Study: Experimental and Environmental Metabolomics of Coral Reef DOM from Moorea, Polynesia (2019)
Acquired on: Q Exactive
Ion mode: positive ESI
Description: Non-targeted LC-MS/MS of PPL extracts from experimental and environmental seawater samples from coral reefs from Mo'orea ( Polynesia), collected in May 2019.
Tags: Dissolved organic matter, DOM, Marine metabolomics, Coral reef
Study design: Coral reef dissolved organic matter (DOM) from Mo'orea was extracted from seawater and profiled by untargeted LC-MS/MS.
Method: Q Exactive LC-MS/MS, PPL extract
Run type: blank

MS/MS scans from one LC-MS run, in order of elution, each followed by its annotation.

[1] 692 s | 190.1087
80.0497|113 [C5H6N+] / 81.0449|43 [C4H5N2+] / 85.0398|42 /
95.0605|28 / 107.0605|70 [C6H7N2+] / 108.0559|117 [C5H6N3+] /
110.0714|71 [C5H8N3+] / 111.0791|33 / 122.0714|113 [C6H8N3+] /
124.0869|94 [C6H10N3+] / 132.0556|80 [C7H6N3+] / 147.0665|38 /
148.0868|111 [C8H10N3+] / 149.0822|999 [C7H9N4+] / 150.0901|135 [C7H10N4+•] /
163.0977|98 [C8H11N4+] / 173.0823|246 [C9H9N4+] / 190.1084|507 [precursor]
-> Ion formula C9H12N5+; adduct and structure open.

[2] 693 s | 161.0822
79.0294|177 [C4H3N2+] / 81.0450|21 / 91.8884|14 /
93.0449|184 [C5H5N2+] / 95.0607|29 / 96.0447|30 /
107.0607|35 / 108.0557|20 / 111.0558|12 /
119.0608|30 / 120.0558|531 [C6H6N3+] / 121.0636|957 [C6H7N3+•] /
122.0714|21 / 134.0714|145 [C7H8N3+] / 135.0666|22 /
138.0664|108 / 144.0556|20 / 161.0825|999 [precursor]
-> Ion formula C8H9N4+; adduct and structure open.

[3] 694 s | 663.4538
251.0468|14 / 307.1087|12 / 327.0784|215 /
383.1411|443 [C22H24O4P+] / 439.2036|622 [C26H32O4P+] / 495.2665|999 [C30H40O4P+] /
551.3290|458 [C34H48O4P+] / 607.3917|290 [C38H56O4P+] / 663.4542|81 [precursor]
-> Level 2: Tris(2,4-di-tert-butylphenyl)phosphate | C42H63O4P | [M+H]+ | CC(C)(C)c1ccc(OP(=O)(Oc2ccc(C(C)(C)C)cc2C(C)(C)C)Oc2ccc(C(C)(C)C)cc2C(C)(C)C)c(C(C)(C)C)c1

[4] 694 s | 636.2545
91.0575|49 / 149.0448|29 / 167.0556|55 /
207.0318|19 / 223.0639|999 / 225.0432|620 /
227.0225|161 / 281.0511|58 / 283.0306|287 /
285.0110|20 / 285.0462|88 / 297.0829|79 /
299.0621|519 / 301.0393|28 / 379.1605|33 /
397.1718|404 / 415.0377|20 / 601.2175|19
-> Unknown.

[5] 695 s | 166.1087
84.0558|17 / 123.0919|10 / 124.0871|208 [C6H10N3+] /
125.0823|999 [C5H9N4+] / 149.0821|186 [C7H9N4+] / 166.1089|342 [precursor]
-> Ion formula C7H12N5+; adduct and structure open.
